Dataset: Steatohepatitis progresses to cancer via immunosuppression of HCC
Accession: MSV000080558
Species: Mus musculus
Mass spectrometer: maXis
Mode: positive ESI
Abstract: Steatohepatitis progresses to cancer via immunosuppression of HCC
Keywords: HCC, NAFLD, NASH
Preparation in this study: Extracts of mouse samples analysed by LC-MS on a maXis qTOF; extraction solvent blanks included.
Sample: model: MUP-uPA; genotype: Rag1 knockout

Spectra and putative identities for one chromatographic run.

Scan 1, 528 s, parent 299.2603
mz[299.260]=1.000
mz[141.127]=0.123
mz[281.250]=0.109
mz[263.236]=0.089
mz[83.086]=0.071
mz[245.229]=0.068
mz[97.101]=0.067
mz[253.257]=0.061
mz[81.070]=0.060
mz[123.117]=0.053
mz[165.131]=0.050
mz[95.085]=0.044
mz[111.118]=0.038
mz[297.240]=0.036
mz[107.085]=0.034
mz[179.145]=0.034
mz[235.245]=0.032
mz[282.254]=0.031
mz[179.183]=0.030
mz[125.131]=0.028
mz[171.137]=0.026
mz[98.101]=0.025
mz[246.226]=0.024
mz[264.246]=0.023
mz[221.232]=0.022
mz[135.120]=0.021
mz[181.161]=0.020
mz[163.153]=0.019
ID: Fragments: 281.250 C18H33O2+, 141.127 C9H17O+. Ion formula C18H35O3+; adduct and structure open.

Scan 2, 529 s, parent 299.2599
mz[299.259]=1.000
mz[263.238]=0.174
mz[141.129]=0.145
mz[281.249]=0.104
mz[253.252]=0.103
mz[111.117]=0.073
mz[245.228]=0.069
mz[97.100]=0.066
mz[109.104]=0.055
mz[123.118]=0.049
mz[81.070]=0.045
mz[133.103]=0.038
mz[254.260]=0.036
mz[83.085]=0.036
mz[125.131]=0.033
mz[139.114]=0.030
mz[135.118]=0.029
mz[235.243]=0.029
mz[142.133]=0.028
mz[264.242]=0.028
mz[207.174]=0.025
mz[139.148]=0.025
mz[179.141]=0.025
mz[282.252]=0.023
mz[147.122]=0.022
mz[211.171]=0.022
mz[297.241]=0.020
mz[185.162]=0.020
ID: Ion formula C18H35O3+; adduct and structure open.

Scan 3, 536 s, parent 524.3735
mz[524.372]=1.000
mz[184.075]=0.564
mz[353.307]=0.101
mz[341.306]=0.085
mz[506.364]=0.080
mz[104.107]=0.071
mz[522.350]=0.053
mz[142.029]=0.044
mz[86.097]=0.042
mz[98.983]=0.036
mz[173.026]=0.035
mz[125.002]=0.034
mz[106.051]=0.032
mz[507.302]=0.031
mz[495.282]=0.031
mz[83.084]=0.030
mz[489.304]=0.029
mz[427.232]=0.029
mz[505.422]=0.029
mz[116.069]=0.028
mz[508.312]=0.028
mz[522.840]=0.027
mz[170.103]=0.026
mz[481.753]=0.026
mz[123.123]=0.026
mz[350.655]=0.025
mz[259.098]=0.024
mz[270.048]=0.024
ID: Main product ions: 506.364 C26H53NO6P+, 353.307 C22H41O3+, 341.306 C21H41O3+, 125.002 C2H6O4P+, 104.107 C5H14NO+, 86.097 C5H12N+. lysophosphatidylcholine; LPC 18:0; C26H54NO7P; [M+H]+.

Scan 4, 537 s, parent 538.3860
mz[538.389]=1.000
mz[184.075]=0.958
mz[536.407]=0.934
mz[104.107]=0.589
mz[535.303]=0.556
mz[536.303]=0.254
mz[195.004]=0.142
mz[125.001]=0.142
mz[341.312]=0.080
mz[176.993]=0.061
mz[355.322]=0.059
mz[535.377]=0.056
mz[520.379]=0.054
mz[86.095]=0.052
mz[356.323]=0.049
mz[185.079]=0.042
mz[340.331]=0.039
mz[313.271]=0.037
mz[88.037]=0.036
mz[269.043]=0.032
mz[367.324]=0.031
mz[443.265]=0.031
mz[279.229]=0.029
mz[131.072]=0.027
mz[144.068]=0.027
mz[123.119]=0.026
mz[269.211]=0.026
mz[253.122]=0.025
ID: Level 3: LPC 19:0 | C27H56NO7P | [M+H]+. The spectrum gives chain length, not branching or attachment site.

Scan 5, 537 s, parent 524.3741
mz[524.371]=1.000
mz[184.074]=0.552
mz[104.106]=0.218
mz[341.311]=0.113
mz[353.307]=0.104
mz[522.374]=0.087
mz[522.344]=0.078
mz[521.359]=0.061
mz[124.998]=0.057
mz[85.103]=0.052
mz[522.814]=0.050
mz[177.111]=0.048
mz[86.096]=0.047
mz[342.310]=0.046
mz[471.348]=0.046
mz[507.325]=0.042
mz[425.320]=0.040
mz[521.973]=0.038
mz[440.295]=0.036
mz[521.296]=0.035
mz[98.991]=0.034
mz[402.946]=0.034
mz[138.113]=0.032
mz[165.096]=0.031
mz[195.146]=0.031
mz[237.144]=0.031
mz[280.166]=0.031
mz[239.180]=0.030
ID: Fragment formulas: 184.074 C5H15NO4P+, 104.106 C5H14NO+. Level 3: LPC 18:0 | C26H54NO7P | [M+H]+. Branching and the place of the chain on the backbone are not determined.

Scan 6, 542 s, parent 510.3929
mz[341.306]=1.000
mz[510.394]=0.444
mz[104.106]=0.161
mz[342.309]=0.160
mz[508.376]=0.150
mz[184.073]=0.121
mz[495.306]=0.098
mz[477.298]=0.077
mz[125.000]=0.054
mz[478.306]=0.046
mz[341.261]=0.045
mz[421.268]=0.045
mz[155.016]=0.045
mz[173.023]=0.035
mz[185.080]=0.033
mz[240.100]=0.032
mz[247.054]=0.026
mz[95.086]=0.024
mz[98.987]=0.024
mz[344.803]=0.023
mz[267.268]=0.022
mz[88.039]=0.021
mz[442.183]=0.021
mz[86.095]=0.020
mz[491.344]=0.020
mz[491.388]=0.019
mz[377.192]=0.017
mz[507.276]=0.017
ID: Peaks explained: 341.306 C21H41O3+, 184.073 C5H15NO4P+, 125.000 C2H6O4P+, 104.106 C5H14NO+. C26H57NO6P+; most likely C26H56NO6P as [M+H]+. No structure assigned.

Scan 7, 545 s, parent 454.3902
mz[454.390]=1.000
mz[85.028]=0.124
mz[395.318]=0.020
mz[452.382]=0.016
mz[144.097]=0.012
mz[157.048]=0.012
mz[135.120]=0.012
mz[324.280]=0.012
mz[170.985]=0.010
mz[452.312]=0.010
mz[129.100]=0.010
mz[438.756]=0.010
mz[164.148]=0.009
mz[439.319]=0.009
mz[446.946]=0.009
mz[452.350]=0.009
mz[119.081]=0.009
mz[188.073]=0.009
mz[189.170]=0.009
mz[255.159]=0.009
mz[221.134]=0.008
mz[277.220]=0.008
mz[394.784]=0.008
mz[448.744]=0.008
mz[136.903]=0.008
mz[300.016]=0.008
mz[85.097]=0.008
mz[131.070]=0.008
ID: Ion formula C27H52NO4+; adduct and structure open.

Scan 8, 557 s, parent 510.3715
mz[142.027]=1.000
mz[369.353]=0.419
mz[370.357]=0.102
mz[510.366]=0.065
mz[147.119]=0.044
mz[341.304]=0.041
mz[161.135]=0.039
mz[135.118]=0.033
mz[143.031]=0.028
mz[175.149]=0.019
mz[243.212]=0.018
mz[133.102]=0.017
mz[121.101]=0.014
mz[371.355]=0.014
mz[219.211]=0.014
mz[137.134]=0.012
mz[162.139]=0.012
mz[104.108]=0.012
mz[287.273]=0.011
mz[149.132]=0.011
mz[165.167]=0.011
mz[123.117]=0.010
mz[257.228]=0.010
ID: [M+H]+ of C29H52NO4P; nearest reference CC(C)CCCC(C)C1CCC2C3CC=C4CC(OP(=O)(O)OCCN)CCC4(C)C3CCC12C, or a close isomer.

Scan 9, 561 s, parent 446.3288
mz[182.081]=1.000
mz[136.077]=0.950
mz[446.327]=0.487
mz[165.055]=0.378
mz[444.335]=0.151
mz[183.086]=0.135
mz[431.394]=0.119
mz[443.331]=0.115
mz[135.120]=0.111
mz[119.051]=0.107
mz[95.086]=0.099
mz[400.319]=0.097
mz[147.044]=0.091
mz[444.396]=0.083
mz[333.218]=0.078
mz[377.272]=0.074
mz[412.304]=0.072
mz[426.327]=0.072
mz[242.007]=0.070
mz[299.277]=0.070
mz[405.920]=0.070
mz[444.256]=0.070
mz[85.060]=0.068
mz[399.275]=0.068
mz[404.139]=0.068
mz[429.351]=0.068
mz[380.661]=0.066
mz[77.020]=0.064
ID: Peaks explained: 182.081 C9H12NO3+, 165.055 C9H9O3+, 136.077 C8H10NO+, 119.051 C8H7O+. Ion formula C27H44NO4+; adduct and structure open.

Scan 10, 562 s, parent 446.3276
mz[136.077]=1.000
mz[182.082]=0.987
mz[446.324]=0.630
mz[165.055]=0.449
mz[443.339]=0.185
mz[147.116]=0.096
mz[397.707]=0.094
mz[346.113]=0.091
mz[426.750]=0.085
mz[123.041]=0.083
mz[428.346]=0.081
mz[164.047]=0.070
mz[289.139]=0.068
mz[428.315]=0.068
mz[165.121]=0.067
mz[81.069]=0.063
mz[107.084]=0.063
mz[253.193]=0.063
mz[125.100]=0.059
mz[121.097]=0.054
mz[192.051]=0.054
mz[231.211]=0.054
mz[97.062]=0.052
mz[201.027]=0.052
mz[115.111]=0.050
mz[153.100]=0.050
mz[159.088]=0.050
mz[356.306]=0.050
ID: Main product ions: 428.315 C27H42NO3+, 182.082 C9H12NO3+, 165.055 C9H9O3+, 147.116 C11H15+, 136.077 C8H10NO+, 81.069 C6H9+. Ion formula C27H44NO4+; adduct and structure open. Class: Carboxylic acids and derivatives.

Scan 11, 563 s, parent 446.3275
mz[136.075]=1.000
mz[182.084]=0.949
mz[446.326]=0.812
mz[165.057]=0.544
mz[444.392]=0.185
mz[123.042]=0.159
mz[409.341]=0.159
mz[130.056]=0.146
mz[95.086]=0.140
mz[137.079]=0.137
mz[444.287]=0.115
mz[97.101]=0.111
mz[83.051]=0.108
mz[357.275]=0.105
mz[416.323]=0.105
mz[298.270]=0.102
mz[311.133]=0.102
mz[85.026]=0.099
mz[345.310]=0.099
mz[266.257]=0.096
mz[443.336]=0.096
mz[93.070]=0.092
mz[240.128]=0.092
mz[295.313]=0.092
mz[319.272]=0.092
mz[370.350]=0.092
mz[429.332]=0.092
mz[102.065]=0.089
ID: Fragments: 182.084 C9H12NO3+, 165.057 C9H9O3+, 136.075 C8H10NO+, 97.101 C7H13+, 95.086 C7H11+, 83.051 C5H7O+. Ion formula C27H44NO4+; adduct and structure open.

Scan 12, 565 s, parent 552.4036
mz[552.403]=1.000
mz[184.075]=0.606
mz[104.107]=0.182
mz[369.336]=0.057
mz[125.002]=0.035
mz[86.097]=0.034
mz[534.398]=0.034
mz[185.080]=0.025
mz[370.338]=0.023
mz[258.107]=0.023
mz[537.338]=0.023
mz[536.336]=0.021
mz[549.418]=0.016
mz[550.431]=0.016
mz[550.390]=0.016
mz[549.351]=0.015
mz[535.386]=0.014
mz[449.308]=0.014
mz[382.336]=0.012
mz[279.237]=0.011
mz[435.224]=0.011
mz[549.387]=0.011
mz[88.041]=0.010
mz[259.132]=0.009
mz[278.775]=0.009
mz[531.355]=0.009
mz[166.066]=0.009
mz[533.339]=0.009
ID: Fragments are those of a lysophosphatidylcholine. Mass fits LPC 20:0, C28H58NO7P, as [M+H]+. The spectrum gives chain length, not branching or attachment site.

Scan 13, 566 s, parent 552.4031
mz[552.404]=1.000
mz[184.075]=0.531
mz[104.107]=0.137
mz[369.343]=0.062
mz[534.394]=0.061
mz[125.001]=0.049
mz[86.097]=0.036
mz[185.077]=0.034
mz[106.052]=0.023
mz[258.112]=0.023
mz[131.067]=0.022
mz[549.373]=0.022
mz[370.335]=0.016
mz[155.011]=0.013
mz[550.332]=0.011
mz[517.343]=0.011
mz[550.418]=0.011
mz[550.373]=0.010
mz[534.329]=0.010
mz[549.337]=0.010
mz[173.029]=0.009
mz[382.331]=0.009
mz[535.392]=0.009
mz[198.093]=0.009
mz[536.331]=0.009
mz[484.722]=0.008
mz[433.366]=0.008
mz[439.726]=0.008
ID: Fragments are those of a lysophosphatidylcholine. Mass fits LPC 20:0, C28H58NO7P, as [M+H]+. The spectrum gives chain length, not branching or attachment site.

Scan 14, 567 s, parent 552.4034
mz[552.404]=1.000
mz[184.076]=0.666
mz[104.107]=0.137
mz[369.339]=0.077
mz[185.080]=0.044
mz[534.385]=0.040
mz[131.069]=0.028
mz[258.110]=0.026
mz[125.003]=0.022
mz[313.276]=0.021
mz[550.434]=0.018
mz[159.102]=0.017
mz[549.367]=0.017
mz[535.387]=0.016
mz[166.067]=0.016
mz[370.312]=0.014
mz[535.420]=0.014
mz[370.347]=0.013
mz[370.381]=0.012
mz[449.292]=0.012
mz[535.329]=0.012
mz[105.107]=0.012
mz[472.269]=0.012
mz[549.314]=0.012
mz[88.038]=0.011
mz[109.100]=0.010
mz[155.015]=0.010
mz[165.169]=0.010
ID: Fragments are those of a lysophosphatidylcholine. Mass fits LPC 20:0, C28H58NO7P, as [M+H]+. The spectrum gives chain length, not branching or attachment site.

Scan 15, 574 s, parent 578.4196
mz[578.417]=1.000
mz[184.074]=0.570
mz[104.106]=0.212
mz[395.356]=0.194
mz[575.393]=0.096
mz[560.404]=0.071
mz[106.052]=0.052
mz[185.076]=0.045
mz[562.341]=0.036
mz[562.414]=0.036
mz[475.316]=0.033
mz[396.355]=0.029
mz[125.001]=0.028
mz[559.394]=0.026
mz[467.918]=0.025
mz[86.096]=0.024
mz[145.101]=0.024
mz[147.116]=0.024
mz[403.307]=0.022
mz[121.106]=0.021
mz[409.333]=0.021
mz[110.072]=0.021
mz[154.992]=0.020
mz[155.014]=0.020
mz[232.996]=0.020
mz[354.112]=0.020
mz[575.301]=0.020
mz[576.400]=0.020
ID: Main product ions: 560.404 C30H59NO6P+, 395.356 C25H47O3+, 184.074 C5H15NO4P+, 104.106 C5H14NO+. LPC 22:1, C30H60NO7P, [M+H]+; lysophosphatidylcholine by its class-specific fragments.

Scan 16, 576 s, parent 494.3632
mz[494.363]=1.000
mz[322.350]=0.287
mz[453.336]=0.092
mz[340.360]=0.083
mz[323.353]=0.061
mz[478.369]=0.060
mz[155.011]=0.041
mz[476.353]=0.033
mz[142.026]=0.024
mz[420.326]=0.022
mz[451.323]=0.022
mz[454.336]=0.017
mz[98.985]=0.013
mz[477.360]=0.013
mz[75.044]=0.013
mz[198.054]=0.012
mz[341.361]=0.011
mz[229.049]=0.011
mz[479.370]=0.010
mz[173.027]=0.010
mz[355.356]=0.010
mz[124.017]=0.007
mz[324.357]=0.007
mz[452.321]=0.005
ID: Fragment formulas: 453.336 C23H50O6P+, 322.350 C22H44N+. Ion formula C25H53NO6P+; adduct and structure open.

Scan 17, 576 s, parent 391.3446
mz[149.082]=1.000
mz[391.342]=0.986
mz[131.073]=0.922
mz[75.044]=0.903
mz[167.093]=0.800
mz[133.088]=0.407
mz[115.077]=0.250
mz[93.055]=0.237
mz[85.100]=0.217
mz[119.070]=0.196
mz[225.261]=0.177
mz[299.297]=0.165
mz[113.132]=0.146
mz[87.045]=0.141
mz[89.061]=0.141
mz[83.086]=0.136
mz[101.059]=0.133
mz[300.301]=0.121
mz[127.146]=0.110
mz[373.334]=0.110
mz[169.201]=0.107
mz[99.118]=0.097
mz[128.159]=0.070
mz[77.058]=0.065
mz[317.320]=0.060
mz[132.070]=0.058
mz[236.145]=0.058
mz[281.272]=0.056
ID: C22H47O5+; most likely C22H46O5 as [M+H]+. No structure assigned.
Ranked candidates for C22H46O5 [M+H]+: CC(C)CCCC(C)CCCC(C)CCCOCC(O)COCC(O)CO, p=0.24; 3-(3-hexadecoxy-2-hydroxypropoxy)propane-1,2-diol, CCCCCCCCCCCCCCCCOCC(O)COCC(O)CO, p=0.21; 3-(2-hexadecoxy-3-hydroxypropoxy)propane-1,2-diol, CCCCCCCCCCCCCCCCOC(CO)COCC(O)CO, p=0.04; other, p=0.51

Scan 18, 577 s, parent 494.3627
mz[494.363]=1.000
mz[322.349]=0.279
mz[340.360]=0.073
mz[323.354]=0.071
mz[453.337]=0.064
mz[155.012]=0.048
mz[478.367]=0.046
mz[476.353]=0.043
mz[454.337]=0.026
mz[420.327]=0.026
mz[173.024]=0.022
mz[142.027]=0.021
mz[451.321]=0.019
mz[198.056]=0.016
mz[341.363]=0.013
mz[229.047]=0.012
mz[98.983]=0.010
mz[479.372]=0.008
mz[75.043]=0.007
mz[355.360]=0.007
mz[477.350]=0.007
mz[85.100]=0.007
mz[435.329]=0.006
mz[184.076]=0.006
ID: Neutral losses: H2O (water) to 476.353, C3H6O2 (methyl acetate or propionic acid) to 420.327. Level 3: C25H52NO6P | [M+H]+ | LPE O-20:1 or isomer. Double-bond position and branching are not determined.

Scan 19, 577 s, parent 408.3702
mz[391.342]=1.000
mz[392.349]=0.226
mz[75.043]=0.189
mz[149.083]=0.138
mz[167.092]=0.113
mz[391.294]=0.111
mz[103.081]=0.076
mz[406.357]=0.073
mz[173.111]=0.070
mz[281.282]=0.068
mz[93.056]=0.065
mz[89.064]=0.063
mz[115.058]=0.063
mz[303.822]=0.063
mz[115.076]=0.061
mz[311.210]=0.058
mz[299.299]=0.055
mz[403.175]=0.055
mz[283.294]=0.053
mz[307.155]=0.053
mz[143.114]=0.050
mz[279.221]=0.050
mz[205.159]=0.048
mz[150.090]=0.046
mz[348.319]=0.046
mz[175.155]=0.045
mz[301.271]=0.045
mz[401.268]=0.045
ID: Ion formula C22H50NO5+; adduct and structure open. Another ion of the same compound would help confirm this.

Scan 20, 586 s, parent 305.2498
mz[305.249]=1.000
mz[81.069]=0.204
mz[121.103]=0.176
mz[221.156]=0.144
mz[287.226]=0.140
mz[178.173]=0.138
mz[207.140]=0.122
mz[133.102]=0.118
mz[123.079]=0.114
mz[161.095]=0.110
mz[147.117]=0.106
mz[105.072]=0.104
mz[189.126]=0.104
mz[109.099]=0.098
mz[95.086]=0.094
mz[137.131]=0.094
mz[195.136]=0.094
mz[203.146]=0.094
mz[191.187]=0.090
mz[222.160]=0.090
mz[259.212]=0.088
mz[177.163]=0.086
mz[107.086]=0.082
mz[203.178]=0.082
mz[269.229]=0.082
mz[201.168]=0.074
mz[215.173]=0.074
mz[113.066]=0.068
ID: Ion formula C20H33O2+; adduct and structure open.

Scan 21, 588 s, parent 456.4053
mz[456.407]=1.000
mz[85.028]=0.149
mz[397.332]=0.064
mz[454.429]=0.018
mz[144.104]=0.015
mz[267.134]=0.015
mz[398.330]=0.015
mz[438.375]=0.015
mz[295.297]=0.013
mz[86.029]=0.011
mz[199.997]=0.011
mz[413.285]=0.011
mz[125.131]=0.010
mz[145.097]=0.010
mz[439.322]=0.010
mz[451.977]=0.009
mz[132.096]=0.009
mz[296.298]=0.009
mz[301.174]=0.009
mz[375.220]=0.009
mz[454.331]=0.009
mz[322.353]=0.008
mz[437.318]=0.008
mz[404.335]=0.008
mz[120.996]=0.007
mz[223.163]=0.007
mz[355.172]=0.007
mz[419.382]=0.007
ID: Lipid: CAR 20:0 (C27H53NO4, [M+H]+). The spectrum gives chain length, not branching or attachment site.

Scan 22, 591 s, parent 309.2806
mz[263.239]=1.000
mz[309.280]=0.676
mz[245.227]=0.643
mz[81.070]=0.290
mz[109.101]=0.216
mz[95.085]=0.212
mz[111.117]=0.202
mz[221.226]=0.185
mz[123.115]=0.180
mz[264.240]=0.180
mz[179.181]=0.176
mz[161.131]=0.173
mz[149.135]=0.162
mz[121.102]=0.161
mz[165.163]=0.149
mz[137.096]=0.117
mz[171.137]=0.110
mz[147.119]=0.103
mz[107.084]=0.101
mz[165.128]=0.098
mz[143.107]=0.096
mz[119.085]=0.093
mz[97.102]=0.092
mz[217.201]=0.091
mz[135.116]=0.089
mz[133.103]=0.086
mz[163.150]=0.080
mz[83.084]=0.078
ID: Fragment formulas: 263.239 C18H31O+, 245.227 C18H29+, 81.070 C6H9+. C20H37O2+; most likely C20H36O2 as [M+H]+. No structure assigned. Class: Fatty Acyls.
